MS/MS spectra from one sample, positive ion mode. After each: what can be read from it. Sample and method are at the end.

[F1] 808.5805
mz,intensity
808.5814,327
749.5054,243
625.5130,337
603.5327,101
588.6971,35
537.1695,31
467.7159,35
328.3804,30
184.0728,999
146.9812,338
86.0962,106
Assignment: Composition C44H84NNaO8P+; not identified further. Likely class: Glycerophospholipids. This ion alone may not settle the call.
Assigned peaks: m/z 86.0962 C5H12N+ | m/z 146.9812 C2H5NaO4P+ | m/z 749.5054 C41H75NaO8P+ loss of C3H9N | m/z 808.5814 precursor

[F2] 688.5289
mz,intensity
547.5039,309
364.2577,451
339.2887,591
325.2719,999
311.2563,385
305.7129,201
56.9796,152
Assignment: Composition C38H75NO7P+; not identified further. Likely class: Glycerophospholipids.
Assigned peaks: m/z 311.2563 C19H35O3+ | m/z 325.2719 C20H37O3+ | m/z 339.2887 C21H39O3+

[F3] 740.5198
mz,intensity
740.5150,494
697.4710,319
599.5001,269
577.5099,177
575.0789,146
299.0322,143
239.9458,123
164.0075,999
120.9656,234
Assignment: Lipid PE 34:1 (C39H76NO8P, [M+Na]+); chains and positions are not fixed. This ion alone may not settle the call.
Assigned peaks: m/z 164.0075 C2H8NNaO4P+ | m/z 599.5001 C37H68NaO4+ | m/z 740.5150 precursor

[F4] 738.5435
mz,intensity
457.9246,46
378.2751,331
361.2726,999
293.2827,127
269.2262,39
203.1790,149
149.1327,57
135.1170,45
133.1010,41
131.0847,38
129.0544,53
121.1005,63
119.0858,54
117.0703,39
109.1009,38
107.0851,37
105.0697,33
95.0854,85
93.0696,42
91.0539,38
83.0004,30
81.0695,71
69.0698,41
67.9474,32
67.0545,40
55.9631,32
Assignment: Composition C42H77NO7P+; not identified further. Likely class: Glycerophospholipids.
Assigned peaks: m/z 69.0698 C5H9+ | m/z 81.0695 C6H9+ | m/z 93.0696 C7H9+ | m/z 95.0854 C7H11+ | m/z 119.0858 C9H11+ | m/z 121.1005 C9H13+ | m/z 129.0544 C6H9O3+ | m/z 133.1010 C10H13+ | m/z 135.1170 C10H15+ | m/z 149.1327 C11H17+ | m/z 203.1790 C15H23+ | m/z 293.2827 C20H37O+ | m/z 361.2726 C23H37O3+ | m/z 378.2751 C19H41NO4P+

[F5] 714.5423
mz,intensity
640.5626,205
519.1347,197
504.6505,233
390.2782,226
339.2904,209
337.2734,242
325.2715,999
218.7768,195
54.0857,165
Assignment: Composition C40H77NO7P+; not identified further. Likely class: Glycerophospholipids.
Assigned peaks: m/z 325.2715 C20H37O3+ | m/z 337.2734 C21H37O3+ | m/z 339.2904 C24H37N+• | m/z 390.2782 C27H36NO+

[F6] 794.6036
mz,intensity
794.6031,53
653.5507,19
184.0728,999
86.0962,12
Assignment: C46H85NO7P+; most likely C46H84NO7P as [M+H]+. No structure assigned. Likely class: Glycerophospholipids.
Assigned peaks: m/z 184.0728 C5H15NO4P+ | m/z 794.6031 precursor

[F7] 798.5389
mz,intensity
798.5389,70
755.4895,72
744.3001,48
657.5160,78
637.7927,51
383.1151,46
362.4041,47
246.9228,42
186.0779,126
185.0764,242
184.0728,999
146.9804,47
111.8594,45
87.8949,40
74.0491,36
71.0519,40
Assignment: Composition C45H78NNaO7P+; not identified further. Likely class: Glycerophospholipids. This ion alone may not settle the call.
Assigned peaks: m/z 146.9804 C2H5NaO4P+ | m/z 798.5389 precursor

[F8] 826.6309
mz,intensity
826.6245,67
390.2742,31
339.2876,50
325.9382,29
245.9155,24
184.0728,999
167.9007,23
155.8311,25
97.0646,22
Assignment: Composition C47H89NO8P+; not identified further.
Assigned peaks: m/z 184.0728 C5H15NO4P+ | m/z 339.2876 C21H39O3+ | m/z 826.6245 precursor

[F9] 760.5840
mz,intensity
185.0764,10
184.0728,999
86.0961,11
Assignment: C42H83NO8P+; most likely C42H82NO8P as [M+H]+. No structure assigned. Likely class: Glycerophospholipids.
Assigned peaks: m/z 184.0728 C5H15NO4P+

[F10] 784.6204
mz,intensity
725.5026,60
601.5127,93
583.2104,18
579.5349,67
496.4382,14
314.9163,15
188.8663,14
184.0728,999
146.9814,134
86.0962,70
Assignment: C45H87NO7P+; most likely C45H86NO7P as [M+H]+. No structure assigned. Likely class: Glycerophospholipids.
Assigned peaks: m/z 86.0962 C5H12N+ | m/z 184.0728 C5H15NO4P+ | m/z 579.5349 C37H71O4+

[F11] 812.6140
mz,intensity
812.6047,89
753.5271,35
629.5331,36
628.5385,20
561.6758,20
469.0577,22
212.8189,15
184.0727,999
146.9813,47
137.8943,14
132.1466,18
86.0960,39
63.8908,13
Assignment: C46H87NO8P+; most likely C46H86NO8P as [M+H]+. No structure assigned. Likely class: Glycerophospholipids.
Assigned peaks: m/z 184.0727 C5H15NO4P+ | m/z 812.6047 precursor

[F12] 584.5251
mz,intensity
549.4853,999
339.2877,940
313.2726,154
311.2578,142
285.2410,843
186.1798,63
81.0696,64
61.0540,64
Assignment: Level 3: DG 14:0_18:1 | C35H66O5 | [M+NH4]+.
Assigned peaks: m/z 81.0696 C6H9+ | m/z 285.2410 C17H33O3+ | m/z 311.2578 C19H35O3+ | m/z 313.2726 C19H37O3+ | m/z 339.2877 C21H39O3+ | m/z 549.4853 C35H65O4+ loss of H2O + NH3

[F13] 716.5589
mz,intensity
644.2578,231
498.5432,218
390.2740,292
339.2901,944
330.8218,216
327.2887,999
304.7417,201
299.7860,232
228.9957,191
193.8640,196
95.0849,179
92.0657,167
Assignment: Tentative composition C40H79NO7P+.
Assigned peaks: m/z 95.0849 C7H11+ | m/z 327.2887 C20H39O3+ | m/z 339.2901 C24H37N+• | m/z 390.2740 C20H41NO4P+

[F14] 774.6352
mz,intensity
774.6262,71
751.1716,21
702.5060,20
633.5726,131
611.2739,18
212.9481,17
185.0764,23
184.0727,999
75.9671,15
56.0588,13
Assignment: [M+H]+ of PC O-36:1, C44H88NO7P (rule-based lipid annotation).
Assigned peaks: m/z 184.0727 C5H15NO4P+ | m/z 774.6262 precursor

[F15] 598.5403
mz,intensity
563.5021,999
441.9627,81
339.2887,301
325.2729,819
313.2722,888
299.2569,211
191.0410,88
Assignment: [M+NH4]+ of DG 33:1, C36H68O5 (rule-based lipid annotation).
Assigned peaks: m/z 299.2569 C18H35O3+ | m/z 313.2722 C19H37O3+ | m/z 325.2729 C20H37O3+ | m/z 339.2887 C21H39O3+ | m/z 563.5021 C36H67O4+ loss of H2O + NH3

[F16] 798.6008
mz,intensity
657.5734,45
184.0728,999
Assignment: C45H85NO8P+; most likely C45H84NO8P as [M+H]+. No structure assigned.
Assigned peaks: m/z 184.0728 C5H15NO4P+

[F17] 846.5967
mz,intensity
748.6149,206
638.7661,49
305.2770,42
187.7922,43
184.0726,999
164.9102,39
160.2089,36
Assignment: Level 4: C49H85NO8P+.
Assigned peaks: m/z 184.0726 C5H15NO4P+

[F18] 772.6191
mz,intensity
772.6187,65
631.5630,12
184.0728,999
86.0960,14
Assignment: Lipid PC O-36:2 (C44H86NO7P, [M+H]+); chains and positions are not fixed.
Assigned peaks: m/z 184.0728 C5H15NO4P+ | m/z 772.6187 precursor

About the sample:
Sample origin: Homo sapiens
Mass spectrometer: Thermo Q Exactive Orbitrap
Material: prostate cancer cells
Genotype: empty vector control
Extract: butanol-methanol 1:1
Strain: CWR22res
Sample metadata: chromatography: Reversed phase; Acquity CSH C18 (100 x 2.1mm, 1.7um); condition: CWR22res_EV
Study: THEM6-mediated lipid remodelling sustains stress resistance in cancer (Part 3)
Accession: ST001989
